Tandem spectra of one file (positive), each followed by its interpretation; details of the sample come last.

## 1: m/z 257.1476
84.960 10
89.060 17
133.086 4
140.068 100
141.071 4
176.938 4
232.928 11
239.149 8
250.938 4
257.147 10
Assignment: Ion formula C10H22N2NaO4+; adduct and structure open. Estimated probability 0.96. It comes off at 0.2 min.
Peaks: 257.147 C10H22N2NaO4+ precursor | 140.068 C5H11NNaO2+ | 133.086 C6H13O3+ | 89.060 C4H9O2+

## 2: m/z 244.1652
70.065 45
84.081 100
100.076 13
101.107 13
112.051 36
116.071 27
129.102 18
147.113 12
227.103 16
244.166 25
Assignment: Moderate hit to Lysylproline, O=C(C(N)CCCCN)N1CCCC1C(=O)O; C11H21N3O3 as [M+H]+. The formula is firmer than the structure. Class: Carboxylic acids and derivatives. It comes off at 0.3 min.
Peaks: 244.166 C11H22N3O3+ precursor | 147.113 C6H15N2O2+ | 129.102 C6H13N2O+ | 116.071 C5H10NO2+ | 112.051 C4H6N3O+ | 101.107 C5H13N2+ | 100.076 C5H10NO+ | 84.081 C5H10N+ | 70.065 C4H8N+

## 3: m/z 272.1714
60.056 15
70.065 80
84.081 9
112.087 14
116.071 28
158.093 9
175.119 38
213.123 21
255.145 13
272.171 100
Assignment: Level 2: Prolylarginine | C11H21N5O3 | [M+H]+ | N=C(N)NCCCC(NC(=O)C1CCCN1)C(=O)O. (Organic acids and derivatives > Carboxylic acids and derivatives). It comes off at 0.3 min.
Peaks: 272.171 C11H22N5O3+ precursor | 255.145 C11H19N4O3+ | 213.123 C10H17N2O3+ | 175.119 C6H15N4O2+ | 158.093 C6H12N3O2+ | 116.071 C5H10NO2+ | 112.087 C5H10N3+ | 84.081 C5H10N+ | 70.065 C4H8N+ pyrrolinium (proline/pyrrolidine immonium)

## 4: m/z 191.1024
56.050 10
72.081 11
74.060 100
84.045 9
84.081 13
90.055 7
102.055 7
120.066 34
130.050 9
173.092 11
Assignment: Likely formula C7H14N2O4 ([M+H]+, ion C7H15N2O4+). Estimated probability 0.99. It comes off at 0.3 min.
Chance of each structure for C7H14N2O4 [M+H]+: alanyl-threonine, CC(N)C(=O)NC(C(=O)O)C(C)O 0.41 | not listed 0.59
Peaks: 173.092 C7H13N2O3+ | 130.050 C5H8NO3+ | 102.055 C4H8NO2+ | 90.055 C3H8NO2+ | 84.081 C5H10N+ | 84.045 C4H6NO+ | 74.060 C3H8NO+ | 72.081 C4H10N+ | 56.050 C3H6N+

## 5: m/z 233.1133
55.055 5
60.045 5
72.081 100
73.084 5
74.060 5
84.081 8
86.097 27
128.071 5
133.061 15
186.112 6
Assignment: Likely formula C9H16N2O5 ([M+H]+, ion C9H17N2O5+). Estimated probability 0.96. It comes off at 0.3 min.
Peaks: 133.061 C4H9N2O3+ | 128.071 C6H10NO2+ | 86.097 C5H12N+ | 84.081 C5H10N+ | 74.060 C3H8NO+ | 72.081 C4H10N+ | 60.045 C2H6NO+ | 55.055 C4H7+

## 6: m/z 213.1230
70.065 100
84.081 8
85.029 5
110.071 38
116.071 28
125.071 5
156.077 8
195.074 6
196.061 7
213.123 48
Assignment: Likely formula C10H16N2O3 ([M+H]+, ion C10H17N2O3+). Likely class: Carboxylic acids and derivatives. Estimated probability 0.95. It comes off at 0.3 min.
Chance of each structure for C10H16N2O3 [M+H]+: Pro-Pro, O=C(O)C1CCCN1C(=O)C1CCCN1 0.41 | not listed 0.59
Peaks: 213.123 C10H17N2O3+ precursor | 125.071 C6H9N2O+ | 116.071 C5H10NO2+ | 85.029 C4H5O2+ | 84.081 C5H10N+ | 70.065 C4H8N+

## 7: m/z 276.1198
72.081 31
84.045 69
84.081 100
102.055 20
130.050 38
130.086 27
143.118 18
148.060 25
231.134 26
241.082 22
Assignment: Likely formula C10H17N3O6 ([M+H]+, ion C10H18N3O6+). Likely class: Carboxylic acids and derivatives. Estimated probability 0.99. It comes off at 0.3 min.
Chance of each structure for C10H17N3O6 [M+H]+: Gln-Glu, NC(=O)CCC(N)C(=O)NC(CCC(=O)O)C(=O)O 0.10 | not listed 0.90
Peaks: 241.082 C10H13N2O5+ | 148.060 C5H10NO4+ | 143.118 C7H15N2O+ | 130.086 C6H12NO2+ | 130.050 C5H8NO3+ | 102.055 C4H8NO2+ | 84.081 C5H10N+ | 84.045 C4H6NO+ | 72.081 C4H10N+

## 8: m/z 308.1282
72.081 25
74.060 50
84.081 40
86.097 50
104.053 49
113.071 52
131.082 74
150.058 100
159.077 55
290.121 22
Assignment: Likely formula C11H21N3O5S ([M+H]+, ion C11H22N3O5S+). Estimated probability 1.00. It comes off at 0.5 min.
Chance of each structure for C11H21N3O5S [M+H]+: Thr-Gly-Met, CSCCC(NC(=O)CNC(=O)C(N)C(C)O)C(=O)O 0.07 | Gly-Thr-Met, CSCCC(NC(=O)C(NC(=O)CN)C(C)O)C(=O)O 0.04 | not listed 0.89
Peaks: 159.077 C6H11N2O3+ | 150.058 C5H12NO2S+ | 131.082 C5H11N2O2+ | 113.071 C5H9N2O+ | 104.053 C4H10NS+ | 86.097 C5H12N+ | 84.081 C5H10N+ | 74.060 C3H8NO+ | 72.081 C4H10N+

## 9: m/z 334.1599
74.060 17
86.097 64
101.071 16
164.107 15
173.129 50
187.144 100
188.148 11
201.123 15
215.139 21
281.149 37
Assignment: Likely formula C13H23N3O7 ([M+H]+, ion C13H24N3O7+). Estimated probability 0.97. It comes off at 0.5 min.
Peaks: 215.139 C10H19N2O3+ | 201.123 C9H17N2O3+ | 187.144 C9H19N2O2+ | 173.129 C8H17N2O2+ | 164.107 C10H14NO+ | 101.071 C4H9N2O+ | 86.097 C5H12N+ | 74.060 C3H8NO+

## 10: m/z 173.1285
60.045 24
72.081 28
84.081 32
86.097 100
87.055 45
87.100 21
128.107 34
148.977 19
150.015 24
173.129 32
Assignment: Ion formula C8H17N2O2+; adduct and structure open. Estimated probability 0.99. It comes off at 0.6 min.
Peaks: 173.129 C8H17N2O2+ precursor | 128.107 C7H14NO+ | 87.055 C3H7N2O+ | 86.097 C5H12N+ | 84.081 C5H10N+ | 72.081 C4H10N+ | 60.045 C2H6NO+

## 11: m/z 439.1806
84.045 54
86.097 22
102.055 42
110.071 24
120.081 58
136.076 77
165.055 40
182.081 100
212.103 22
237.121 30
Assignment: Likely formula C19H26N4O8 ([M+H]+, ion C19H27N4O8+). Estimated probability 1.00. It comes off at 0.7 min.
Peaks: 212.103 C9H14N3O3+ | 182.081 C9H12NO3+ | 165.055 C9H9O3+ | 136.076 C8H10NO+ | 110.071 C5H8N3+ | 102.055 C4H8NO2+ | 86.097 C5H12N+ | 84.045 C4H6NO+

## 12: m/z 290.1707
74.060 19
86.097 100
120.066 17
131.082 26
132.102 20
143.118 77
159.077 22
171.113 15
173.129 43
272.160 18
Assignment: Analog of Ser-Ile (CCC(C)C(NC(=O)C(N)CO)C(=O)O); mass difference +71.0371, +C3H5NO. 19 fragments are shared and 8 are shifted. So [M+H]+ of C12H23N3O5. Treat the relationship as a lead only. It comes off at 0.7 min.
Peaks: 272.160 C12H22N3O4+ | 173.129 C8H17N2O2+ | 171.113 C8H15N2O2+ | 159.077 C6H11N2O3+ | 143.118 C7H15N2O+ | 132.102 C6H14NO2+ | 131.082 C5H11N2O2+ | 86.097 C5H12N+ | 74.060 C3H8NO+

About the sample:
Species: Mus musculus
Mass spectrometer: Q Exactive
Strain: C57BL/6N
Material: feces
Method: C18 UHPLC, Q Exactive, positive mode
Project: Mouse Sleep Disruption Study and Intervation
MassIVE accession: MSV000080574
